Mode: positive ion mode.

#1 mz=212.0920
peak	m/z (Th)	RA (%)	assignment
1	70.0659	100
2	79.0549	8	C6H7+ (C4H7NO4 lost)
3	88.0764	17
4	91.0549	11	C7H7+ (C3H7NO4 lost)
5	98.0608	39
6	107.0497	12	C7H7O+ (C3H7NO3 lost)
7	125.0603	32	C7H9O2+ (C3H5NO2 lost)
8	126.1029	16
9	128.0708	9
10	135.0444	14	C8H7O2+ (C2H7NO2 lost)
11	149.0601	12	C9H9O2+ (CH5NO2 lost)
12	151.0394	36	C8H7O3+ (C2H7NO lost)
13	153.0548	11	C8H9O3+ (C2H5NO lost)
14	165.0551	20	C9H9O3+ (CH5NO lost)
15	166.0866	8	C9H12NO2+ (CH2O2 lost)
16	167.0707	10	C9H11O3+ (CH3NO lost)
17	177.0546	10	C10H9O3+ (H2O + NH3 lost)
18	177.1027	8
19	194.0819	17	C10H12NO3+ (H2O lost)
20	195.0645	9
21	195.1144	8
22	212.0922	38	precursor
Annotation: Ion formula C10H14NO4+; adduct and structure open. Confidence 1.00. Elutes at 3.0 min.

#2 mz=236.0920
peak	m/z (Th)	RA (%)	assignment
1	80.0502	14	C5H6N+ (C7H8O4 lost)
2	85.0292	21	C4H5O2+ (C8H9NO2 lost)
3	106.0657	16	C7H8N+ (C5H6O4 lost)
4	108.0450	22	C6H6NO+ (C6H8O3 lost)
5	113.0239	26	C5H5O3+ (C7H9NO lost)
6	120.0449	20	C7H6NO+ (C5H8O3 lost)
7	134.0603	43	C8H8NO+ (C4H6O3 lost)
8	135.0557	14
9	147.0683	12	C9H9NO+•
10	150.0918	23	C9H12NO+ (C3H2O3 lost)
11	152.0710	12	C8H10NO2+ (C4H4O2 lost)
12	159.0655	17	C7H11O4+ (C5H3N lost)
13	177.0667	43
14	178.0867	17	C10H12NO2+ (C2H2O2 lost)
15	180.0655	19	C9H10NO3+ (C3H4O lost)
16	194.0824	12	C10H12NO3+ (C2H2O lost)
17	200.0710	100	C12H10NO2+ (2 H2O lost)
18	201.0741	17
19	209.0927	16
20	218.0815	43	C12H12NO3+ (H2O lost)
21	219.1499	13
22	236.0909	45	precursor
Annotation: Likely formula C12H13NO4 ([M+H]+, ion C12H14NO4+). Confidence 0.92. Elutes at 2.6 min.

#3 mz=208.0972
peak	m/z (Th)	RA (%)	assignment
1	67.0551	30	C5H7+ (C6H7NO3 lost)
2	70.0658	27	C4H8N+ (C7H6O3 lost)
3	79.0548	26	C6H7+ (C5H7NO3 lost)
4	84.9603	30
5	87.0448	74	C4H7O2+ (C7H7NO lost)
6	93.0704	27	C7H9+ (C4H5NO3 lost)
7	94.0657	29	C6H8N+ (C5H6O3 lost)
8	95.0499	56	C6H7O+ (C5H7NO2 lost)
9	97.0653	27	C6H9O+ (C5H5NO2 lost)
10	109.0653	56	C7H9O+ (C4H5NO2 lost)
11	121.0652	100	C8H9O+ (C3H5NO2 lost)
12	122.0969	73	C8H12N+ (C3H2O3 lost)
13	123.0556	38
14	149.0599	35	C9H9O2+ (C2H5NO lost)
15	150.0916	41	C9H12NO+ (C2H2O2 lost)
16	153.0912	31	C9H13O2+ (C2HNO lost)
17	162.0915	30	C10H12NO+ (CH2O2 lost)
18	167.0817	30
19	180.1140	36
20	190.0864	48	C11H12NO2+ (H2O lost)
21	190.1065	26
22	208.0941	58
Annotation: Ion formula C11H14NO3+; adduct and structure open. Confidence 0.98. Elutes at 2.8 min.

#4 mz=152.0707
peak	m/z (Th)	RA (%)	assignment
1	67.0551	2
2	69.0706	11	C5H9+ (C3HNO2 lost)
3	79.0549	5	C6H7+ (C2H3NO2 lost)
4	80.0501	5	C5H6N+ (C3H4O2 lost)
5	81.0582	2
6	94.0657	8	C6H8N+ (C2H2O2 lost)
7	95.0737	2
8	96.0814	100	C6H10N+ (C2O2 lost)
9	97.0847	12
10	106.0656	5	C7H8N+ (CH2O2 lost)
11	108.0450	8	C6H6NO+ (C2H4O lost)
12	124.0761	20	C7H10NO+ (CO lost)
13	125.0797	2
14	134.0604	3
15	152.0709	36	precursor
Annotation: Ion formula C8H10NO2+; adduct and structure open. Confidence 1.00. Elutes at 2.7 min.

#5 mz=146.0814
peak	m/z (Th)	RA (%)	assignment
1	57.0707	24	C4H9+ (C2H3NO3 lost)
2	62.0609	22	C2H8NO+ (C4H4O2 lost)
3	72.0452	24	C3H6NO+ (C3H6O2 lost)
4	80.0502	18	C5H6N+ (CH6O3 lost)
5	81.0342	51	C5H5O+ (CH7NO2 lost)
6	82.0658	31	C5H8N+ (CH2O2 + H2O lost)
7	83.0498	46	C5H7O+ (CH5NO2 lost)
8	84.0451	36	C4H6NO+ (C2H6O2 lost)
9	85.0291	14	C4H5O2+ (C2H7NO lost)
10	86.0607	18	C4H8NO+ (C2H4O2 lost)
11	91.0549	13
12	98.0606	14	C5H8NO+ (CH4O2 lost)
13	100.0763	41	C5H10NO+ (CH2O2 lost)
14	100.1127	30
15	105.0705	19
16	110.0605	41	C6H8NO+ (2 H2O lost)
17	111.0446	42	C6H7O2+ (H2O + NH3 lost)
18	119.0496	23
19	128.0710	68	C6H10NO2+ (H2O lost)
20	129.0549	29	C6H9O3+ (NH3 lost)
21	130.0502	16	C5H8NO3+ (CH4 lost)
22	146.0814	100	precursor
Annotation: Ion formula C6H12NO3+; adduct and structure open. Confidence 1.00. Elutes at 2.8 min.

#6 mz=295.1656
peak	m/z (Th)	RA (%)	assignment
1	88.0764	8	C4H10NO+
2	96.0814	10	C6H10N+ (C9H13NO4 lost)
3	107.0498	11	C7H7O+ (C8H16N2O3 lost)
4	108.0447	7	C6H6NO+ (C9H17NO3 lost)
5	114.0918	10	C6H12NO+ (C9H11NO3 lost)
6	120.0812	10	C8H10N+ (C7H13NO4 lost)
7	122.0604	11	C7H8NO+ (C8H15NO3 lost)
8	122.0969	9	C8H12N+ (C7H11NO4 lost)
9	137.0600	72	C8H9O2+ (C7H14N2O2 lost)
10	142.0866	9	C7H12NO2+ (C8H11NO2 lost)
11	150.0916	51	C9H12NO+ (C6H11NO3 lost)
12	159.0767	10	C6H11N2O3+ (C9H12O lost)
13	160.0972	52	C7H14NO3+ (C8H9NO lost)
14	161.1078	9	C10H13N2+ (C5H10O4 lost)
15	166.0866	44	C9H12NO2+ (C6H11NO2 lost)
16	168.1024	29	C9H14NO2+ (C6H9NO2 lost)
17	184.0199	13
18	235.1445	36	C13H19N2O2+ (C2H4O2 lost)
19	236.1479	8
20	277.1553	11	C15H21N2O3+ (H2O lost)
21	278.1506	9
22	295.1657	100	precursor
Annotation: Likely formula C15H22N2O4 ([M+H]+, ion C15H23N2O4+). Confidence 0.84. Elutes at 2.8 min.

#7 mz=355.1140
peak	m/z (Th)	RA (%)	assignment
1	70.0658	13	C4H8N+
2	87.0451	6	C4H7O2+
3	87.0558	34	C3H7N2O+
4	88.0401	65	C3H6NO2+
5	107.0496	70	C7H7O+
6	127.0389	9	C6H7O3+
7	133.0660	40	C9H9O+
8	137.0599	12	C8H9O2+
9	148.1120	7	C10H14N+
10	161.0595	30	C10H9O2+ (C5H10N2O6 lost)
11	177.0541	8
12	187.0395	100	C11H7O3+ (C4H12N2O5 lost)
13	188.0431	7
14	204.0669	12	C11H10NO3+ (C4H9NO5 lost)
15	231.0775	23	C12H11N2O3+ (C3H8O5 lost)
16	256.0609	8	C14H10NO4+ (CH9NO4 lost)
17	302.0672	25	C15H12NO6+ (2 H2O + NH3 lost)
18	310.0927	13	C14H16NO7+ (CH3NO lost)
19	315.0858	6
20	319.0930	9	C15H15N2O6+ (2 H2O lost)
21	338.0873	35
22	338.1233	8
Annotation: Best ion formula, uncertain: C15H19N2O8+. Confidence 0.84. Elutes at 2.8 min.

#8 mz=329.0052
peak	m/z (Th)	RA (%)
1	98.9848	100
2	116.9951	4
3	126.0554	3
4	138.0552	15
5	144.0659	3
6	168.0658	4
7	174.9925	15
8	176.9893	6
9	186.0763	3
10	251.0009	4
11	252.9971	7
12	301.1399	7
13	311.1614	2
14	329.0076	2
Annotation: No annotation. Elutes at 2.6 min.

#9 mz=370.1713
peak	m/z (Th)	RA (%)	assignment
1	70.0658	32
2	81.0704	13	C6H9+
3	85.0291	86	C4H5O2+
4	97.0290	29	C5H5O2+
5	99.0445	14	C5H7O2+
6	103.0397	98	C4H7O3+
7	107.0496	16	C7H7O+
8	109.0288	12	C6H5O2+
9	123.0441	12	C7H7O2+
10	127.0395	100	C6H7O3+
11	145.0495	54	C6H9O4+
12	145.0852	33
13	147.0644	17
14	163.0603	45	C6H11O5+
15	173.0813	14	C8H13O4+ (C6H15NO6 lost)
16	191.0919	28	C8H15O5+ (C6H13NO5 lost)
17	287.1393	11
18	307.1022	36
19	317.1502	11
20	335.1268	13
21	352.1435	55
22	353.1707	13
Annotation: Ion formula C14H28NO10+; adduct and structure open. Confidence 0.99. Elutes at 2.9 min.

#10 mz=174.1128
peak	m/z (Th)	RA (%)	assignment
1	70.0659	32	C4H8N+ (C4H8O3 lost)
2	81.0341	14	C5H5O+ (C3H11NO2 lost)
3	84.0815	21	C5H10N+ (C3H6O3 lost)
4	86.0608	17	C4H8NO+ (C4H8O2 lost)
5	86.0971	18	C5H12N+ (C3H4O3 lost)
6	87.0448	39	C4H7O2+ (C4H9NO lost)
7	88.0763	22	C4H10NO+ (C4H6O2 lost)
8	98.9848	67
9	100.0763	100	C5H10NO+ (C3H6O2 lost)
10	110.0608	18	C6H8NO+ (C2H8O2 lost)
11	112.0765	16	C6H10NO+ (C2H6O2 lost)
12	114.0554	15	C5H8NO2+ (C3H8O lost)
13	128.0710	24	C6H10NO2+ (C2H6O lost)
14	128.1072	16	C7H14NO+ (CH2O2 lost)
15	130.0869	16	C6H12NO2+ (C2H4O lost)
16	138.0551	23
17	138.0916	15	C8H12NO+ (2 H2O lost)
18	144.0809	20
19	146.0815	23	C6H12NO3+ (C2H4 lost)
20	156.0659	16
21	156.1023	26	C8H14NO2+ (H2O lost)
22	174.1126	43	precursor
Annotation: Ion formula C8H16NO3+; adduct and structure open. Confidence 0.99. Elutes at 3.0 min.

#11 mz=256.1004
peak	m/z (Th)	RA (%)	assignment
1	56.0503	8	C3H6N+
2	61.0113	4	C2H5S+ (C10H13NO3 lost)
3	70.0657	3
4	84.0814	3
5	87.0445	4
6	89.0603	10
7	102.0554	4	C4H8NO2+ (C8H10OS lost)
8	104.0534	31	C4H10NS+ (C8H8O3 lost)
9	107.0497	100	C7H7O+ (C5H11NO2S lost)
10	108.0530	10
11	124.0764	5	C7H10NO+ (C5H8O2S lost)
12	133.0322	27	C5H9O2S+ (C7H9NO lost)
13	133.0863	3
14	150.0586	77	C5H12NO2S+ (C7H6O lost)
15	151.0624	5
16	154.0860	3
17	170.0813	3
18	180.0656	5	C9H10NO3+ (C3H8S lost)
19	196.0970	3
20	210.1124	5	C11H16NO3+ (CH2S lost)
21	238.1081	7
22	239.1500	8
Annotation: Likely formula C12H17NO3S ([M+H]+, ion C12H18NO3S+). Class: Carboxylic acids and derivatives. Confidence 0.97. Elutes at 2.6 min.
Candidates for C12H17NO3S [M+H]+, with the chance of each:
CSCCC(NCc1ccccc1O)C(=O)O (0.30)
CSCCC(NCc1ccc(O)cc1)C(=O)O (0.04)
something else (0.66)

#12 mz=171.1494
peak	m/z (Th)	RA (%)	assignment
1	55.0552	7	C4H7+ (C5H12N2O lost)
2	70.0659	10	C4H8N+ (C5H11NO lost)
3	72.0452	70	C3H6NO+ (C6H13N lost)
4	83.0862	22	C6H11+ (C3H8N2O lost)
5	84.0814	14	C5H10N+ (C4H9NO lost)
6	85.0653	4	C5H9O+ (C4H10N2 lost)
7	89.0716	88	C3H9N2O+ (C6H10 lost)
8	97.0846	6
9	98.0606	8	C5H8NO+ (C4H11N lost)
10	107.0497	16
11	111.0446	5
12	111.0807	4	C7H11O+ (C2H8N2 lost)
13	112.0762	35	C6H10NO+ (C3H9N lost)
14	125.0797	6
15	125.9617	5
16	126.0556	14
17	126.0918	16	C7H12NO+ (C2H7N lost)
18	148.9773	13
19	153.0752	7
20	153.0913	6
21	154.0865	14
22	171.1495	100	precursor
Annotation: Likely formula C9H18N2O ([M+H]+, ion C9H19N2O+). Confidence 0.96. Elutes at 2.6 min.

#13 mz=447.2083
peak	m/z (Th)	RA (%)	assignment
1	60.0452	16	C2H6NO+
2	70.0658	5	C4H8N+
3	72.0815	100	C4H10N+
4	105.0703	5	C8H9+
5	114.0560	4	C5H8NO2+
6	134.0959	4
7	148.0604	13	C5H10NO4+
8	149.0230	4
9	159.1130	26	C7H15N2O2+
10	183.0766	6	C8H11N2O3+
11	187.1088	4
12	201.0884	4
13	247.1295	6	C10H19N2O5+
14	248.0510	4
15	254.1503	5	C12H20N3O3+ (C6H11NO6 lost)
16	266.1400	4	C14H20NO4+ (C4H11N3O5 lost)
17	267.1425	15
18	272.1605	6
19	282.1445	31
20	300.1576	23	C13H22N3O5+ (C5H9NO4 lost)
21	301.1570	7
22	429.1954	5
Annotation: Likely formula C18H30N4O9 ([M+H]+, ion C18H31N4O9+). Class: Carboxylic acids and derivatives. Confidence 0.97. Elutes at 2.7 min.
Candidates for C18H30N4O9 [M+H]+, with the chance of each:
CC(=O)NC(C)C(=O)NC(CO)C(=O)NC(C(=O)NC(CCC(=O)O)C(=O)O)C(C)C (in silico) (0.14)
something else (0.86)

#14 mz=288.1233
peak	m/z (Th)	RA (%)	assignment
1	107.0497	100	C7H7O+ (C9H11NO3 lost)
2	108.0530	9
3	119.0495	9	C8H7O+ (C8H11NO3 lost)
4	123.0445	16	C7H7O2+ (C9H11NO2 lost)
5	136.0760	50	C8H10NO+ (C8H8O3 lost)
6	137.0797	6
7	147.0445	7	C9H7O2+ (C7H11NO2 lost)
8	165.0550	43	C9H9O3+ (C7H9NO lost)
9	166.0583	5
10	182.0816	83	C9H12NO3+ (C7H6O lost)
11	183.0849	10
Annotation: Likely formula C16H17NO4 ([M+H]+, ion C16H18NO4+). Class: Carboxylic acids and derivatives. Confidence 1.00. Elutes at 2.7 min.

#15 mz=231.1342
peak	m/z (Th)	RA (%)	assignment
1	57.0708	12	C4H9+ (C6H10N2O4 lost)
2	83.0611	12	C4H7N2+ (C6H12O4 lost)
3	84.0451	32	C4H6NO+ (C6H13NO3 lost)
4	85.0655	10	C5H9O+ (C5H10N2O3 lost)
5	101.0715	9	C4H9N2O+ (C6H10O3 lost)
6	102.0553	2
7	102.0920	8	C5H12NO+ (C5H7NO3 lost)
8	110.0606	2
9	129.0663	30	C5H9N2O2+ (C5H10O2 lost)
10	130.0503	100	C5H8NO3+ (C5H11NO lost)
11	131.0541	6
12	147.0767	42	C5H11N2O3+ (C5H8O lost)
13	148.0800	2
14	213.1403	6
15	214.1071	5
16	214.1429	3
17	231.1342	3	precursor
Annotation: Likely formula C10H18N2O4 ([M+H]+, ion C10H19N2O4+). Class: Carboxylic acids and derivatives. Confidence 0.97. Elutes at 2.8 min.
Candidates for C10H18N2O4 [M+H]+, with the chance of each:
valerylglutamine, CCCCC(=O)NC(CCC(N)=O)C(=O)O (0.29)
isovalerylglutamine, CC(C)CC(=O)NC(CCC(N)=O)C(=O)O (0.10)
something else (0.61)

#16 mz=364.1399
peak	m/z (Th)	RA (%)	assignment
1	69.0342	7	C4H5O+
2	70.0658	6	C4H8N+
3	81.0342	14	C5H5O+
4	85.0292	7	C4H5O2+
5	97.0289	17	C5H5O2+
6	99.0446	4	C5H7O2+
7	107.0497	6	C7H7O+
8	116.0168	5
9	127.0393	7	C6H7O3+
10	137.0600	4	C8H9O2+
11	142.0657	24	C10H8N+
12	144.0811	12	C10H10N+
13	158.0601	4	C10H8NO+
14	160.0761	90	C10H10NO+
15	161.0790	4
16	167.0705	35	C9H11O3+ (C9H11NO4 lost)
17	185.0435	4
18	203.0528	16
19	203.0805	4
20	299.1017	5
21	347.1235	15
22	364.1398	100	precursor
Annotation: Likely formula C18H21NO7 ([M+H]+, ion C18H22NO7+). Class: Quinolines and derivatives. Confidence 0.92. Elutes at 2.9 min.
Candidates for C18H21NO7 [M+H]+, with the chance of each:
CC(=O)OCC1OC(OCc2cnc3ccccc3c2)C(O)C(O)C1O (in silico) (0.08)
CC(=O)OCC1OC(OCc2ccc3cccnc3c2)C(O)C(O)C1O (in silico) (0.03)
something else (0.89)

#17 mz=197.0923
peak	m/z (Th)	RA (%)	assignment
1	68.0503	9	C4H6N+ (C5H7NO3 lost)
2	69.0343	3
3	85.0291	4
4	86.0609	2
5	87.0448	18	C4H7O2+ (C5H6N2O lost)
6	94.0293	2
7	118.0658	4
8	136.0760	100	C8H10NO+ (CH3NO2 lost)
9	137.0795	14
10	152.0706	2
11	154.0866	27	C8H12NO2+ (HNCO lost)
12	155.0904	4
13	162.0552	16	C9H8NO2+ (H2O + NH3 lost)
14	163.0598	4
15	179.0825	3
16	180.0659	14	C9H10NO3+ (NH3 lost)
17	197.0932	11	precursor
Annotation: Likely formula C9H12N2O3 ([M+H]+, ion C9H13N2O3+). Confidence 0.91. Elutes at 3.0 min.
Candidates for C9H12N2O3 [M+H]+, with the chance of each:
NC(=O)c1ccn(CCCC(=O)O)c1 (in silico) (0.10)
NC(=O)c1cccn1CCCC(=O)O (in silico) (0.04)
something else (0.86)

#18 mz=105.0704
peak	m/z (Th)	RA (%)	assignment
1	53.0395	2	C4H5+ (C4H4 lost)
2	77.0394	1
3	79.0550	21	C6H7+ (C2H2 lost)
4	80.0582	2
5	95.0499	3
6	103.0548	16
7	105.0704	100	precursor
Annotation: Ion formula C8H9+; adduct and structure open. Confidence 1.00. Elutes at 2.7 min.

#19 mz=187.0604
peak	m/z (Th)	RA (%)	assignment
1	69.0343	51	C4H5O+ (C4H6O4 lost)
2	81.0342	100	C5H5O+ (C3H6O4 lost)
3	83.0863	11
4	85.0291	36	C4H5O2+ (C4H6O3 lost)
5	88.0222	32
6	97.0290	10	C5H5O2+ (C3H6O3 lost)
7	98.0608	9
8	99.0448	22	C5H7O2+ (C3H4O3 lost)
9	100.0763	10
10	109.0290	23	C6H5O2+ (C2H6O3 lost)
11	114.0919	12
12	118.0658	10
13	127.0395	22	C6H7O3+ (C2H4O2 lost)
14	128.0710	18
15	142.0863	10
16	146.0605	23
17	160.0762	15
18	169.0498	10	C8H9O4+ (H2O lost)
19	170.0449	8
20	170.0812	25
21	170.1543	59
22	187.0607	44	precursor
Annotation: Ion formula C8H11O5+; adduct and structure open. Confidence 0.94. Elutes at 2.9 min.
Candidates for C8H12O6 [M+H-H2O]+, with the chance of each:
CC(=O)OC1C(O)C2COC(O2)C1O (0.13)
CC(=O)OC1C2OCC(O2)C(O)C1O (0.12)
something else (0.75)

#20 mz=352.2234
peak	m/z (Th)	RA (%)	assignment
1	70.0657	3	C4H8N+
2	72.0816	72	C4H10N+
3	73.0847	4
4	84.0449	3	C4H6NO+
5	84.0815	3	C5H10N+
6	86.0605	8	C4H8NO+
7	91.0548	10	C7H7+
8	107.0493	10	C7H7O+
9	112.1126	4	C7H14N+
10	129.1389	11	C7H17N2+
11	146.1656	3	C7H20N3+
12	161.0595	4	C10H9O2+ (C8H21N3O2 lost)
13	191.0812	4
14	218.1180	13	C13H16NO2+ (C5H14N2O2 lost)
15	228.1060	7
16	246.1133	12
17	264.1234	49	C14H18NO4+ (C4H12N2 lost)
18	265.1262	9
19	281.1505	8	C14H21N2O4+ (C4H9N lost)
20	335.1961	22
21	336.2009	3
22	352.2236	100	precursor
Annotation: Likely formula C18H29N3O4 ([M+H]+, ion C18H30N3O4+). Confidence 0.98. Elutes at 2.7 min.

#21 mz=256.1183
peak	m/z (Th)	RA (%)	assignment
1	70.0658	8	C4H8N+ (C8H10O5 lost)
2	84.0816	4	C5H10N+ (C7H8O5 lost)
3	85.0289	5	C4H5O2+ (C8H13NO3 lost)
4	87.0445	14	C4H7O2+ (C8H11NO3 lost)
5	98.0607	10	C5H8NO+ (C7H10O4 lost)
6	104.0531	12
7	107.0497	74	C7H7O+ (C5H11NO4 lost)
8	110.0603	4	C6H8NO+ (C6H10O4 lost)
9	122.0605	15	C7H8NO+ (C5H10O4 lost)
10	124.0761	14	C7H10NO+ (C5H8O4 lost)
11	133.0320	11
12	140.0709	97	C7H10NO2+ (C5H8O3 lost)
13	150.0583	28
14	150.0776	33	C5H12NO4+ (C7H6O lost)
15	150.0896	4
16	152.0703	10	C8H10NO2+ (C4H8O3 lost)
17	180.0658	9	C9H10NO3+ (C3H8O2 lost)
18	196.0970	10	C10H14NO3+ (C2H4O2 lost)
19	210.1134	9	C11H16NO3+ (CH2O2 lost)
20	220.0971	4	C12H14NO3+ (2 H2O lost)
21	238.1076	28	C12H16NO4+ (H2O lost)
22	256.1179	100	precursor
Annotation: Ion formula C12H18NO5+; adduct and structure open. Confidence 0.95. Elutes at 2.7 min.

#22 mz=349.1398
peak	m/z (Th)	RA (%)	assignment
1	85.0291	13	C4H5O2+
2	118.0656	12	C8H8N+
3	130.0655	31	C9H8N+
4	132.0813	11	C9H10N+
5	144.0811	38	C10H10N+
6	146.0604	53	C9H8NO+
7	156.0810	37	C11H10N+ (C6H11NO6 lost)
8	168.0811	17	C12H10N+ (C5H11NO6 lost)
9	170.0603	15	C11H8NO+ (C6H13NO5 lost)
10	183.0921	15	C12H11N2+ (C5H10O6 lost)
11	184.0759	7	C12H10NO+ (C5H11NO5 lost)
12	188.0710	49	C11H10NO2+ (C6H11NO4 lost)
13	189.0746	7
14	202.0867	12	C12H12NO2+ (C5H9NO4 lost)
15	218.0667	6	C8H12NO6+ (C9H9N lost)
16	229.0976	61	C13H13N2O2+ (C4H8O4 lost)
17	230.1013	11
18	258.1129	14	C15H16NO3+ (C2H5NO3 lost)
19	276.1235	18	C15H18NO4+ (C2H3NO2 lost)
20	331.1296	20
21	332.1119	29
22	349.1401	100	precursor
Annotation: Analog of 1-beta-D-Glucopyranosyl-L-tryptophan (NC(Cc1cn(C2OC(CO)C(O)C(O)C2O)c2ccccc12)C(=O)O); mass difference -18.0106, -H2O. Ion formula C17H21N2O6+. Likely change: water lost: an anhydro form, or an in-source dehydration ion of the same compound. The scaffold is a hypothesis. Elutes at 2.7 min.

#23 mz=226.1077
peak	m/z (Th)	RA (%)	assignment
1	70.0660	18	C4H8N+ (C7H8O4 lost)
2	71.0497	14	C4H7O+ (C7H9NO3 lost)
3	83.0503	16	C5H7O+ (C6H9NO3 lost)
4	93.0703	12	C7H9+ (C4H7NO4 lost)
5	100.1127	55
6	112.0765	16	C6H10NO+ (C5H6O3 lost)
7	114.9620	38
8	121.0653	16	C8H9O+ (C3H7NO3 lost)
9	125.0598	11	C7H9O2+ (C4H7NO2 lost)
10	135.0917	13
11	149.0597	11	C9H9O2+ (C2H7NO2 lost)
12	153.0550	41	C8H9O3+ (C3H7NO lost)
13	163.0869	23
14	167.0706	100	C9H11O3+ (C2H5NO lost)
15	169.0497	15	C8H9O4+ (C3H7N lost)
16	177.0549	29	C10H9O3+ (CH7NO lost)
17	180.0658	13	C9H10NO3+ (C2H6O lost)
18	180.1021	11	C10H14NO2+ (CH2O2 lost)
19	208.0973	26	C11H14NO3+ (H2O lost)
20	209.0801	12
21	209.1662	16
22	226.1075	60	precursor
Annotation: Likely formula C11H15NO4 ([M+H]+, ion C11H16NO4+). Confidence 0.80. Elutes at 3.0 min.

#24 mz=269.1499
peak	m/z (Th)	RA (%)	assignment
1	73.0292	10	C3H5O2+ (C10H16N2O2 lost)
2	73.0655	3
3	85.0291	9	C4H5O2+ (C9H16N2O2 lost)
4	97.0289	3
5	98.0970	5	C6H12N+ (C7H9NO4 lost)
6	100.0397	3
7	107.0497	17	C7H7O+ (C6H14N2O3 lost)
8	108.0448	3
9	110.0605	2
10	126.0554	3
11	127.0394	2
12	134.0968	100	C9H12N+ (C4H9NO4 lost)
13	135.1002	12
14	137.0601	3
15	145.0497	6	C6H9O4+ (C7H12N2 lost)
16	162.0918	4
17	163.0604	2
18	224.0921	2
19	233.1292	11	C13H17N2O2+ (2 H2O lost)
20	251.1398	11	C13H19N2O3+ (H2O lost)
21	252.0869	6
22	269.1501	22	precursor
Annotation: Best ion formula, uncertain: C13H21N2O4+. Confidence 0.77. Elutes at 2.6 min.

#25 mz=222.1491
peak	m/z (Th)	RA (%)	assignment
1	58.0660	8	C3H8N+ (C10H12O2 lost)
2	81.0342	4
3	85.0292	3
4	91.0549	8	C7H7+ (C6H13NO2 lost)
5	93.0705	3
6	97.0290	4
7	107.0497	5	C7H7O+ (C6H13NO lost)
8	108.0453	3
9	109.0268	7
10	119.0496	10	C8H7O+ (C5H13NO lost)
11	121.0653	100	C8H9O+ (C5H11NO lost)
12	122.0686	11
13	135.0446	5	C8H7O2+ (C5H13N lost)
14	136.0759	3
15	148.0874	4
16	149.0237	6
17	163.0388	3
18	164.1074	65	C10H14NO+ (C3H6O lost)
19	165.1110	10
20	178.1229	8	C11H16NO+ (C2H4O lost)
21	205.0983	3
22	222.1463	11
Annotation: Ion formula C13H20NO2+; adduct and structure open. Confidence 1.00. Elutes at 2.7 min.

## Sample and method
Organism or sample type: Cyrtopodium glutiniferum
Instrument: Q Exactive Plus
Preparation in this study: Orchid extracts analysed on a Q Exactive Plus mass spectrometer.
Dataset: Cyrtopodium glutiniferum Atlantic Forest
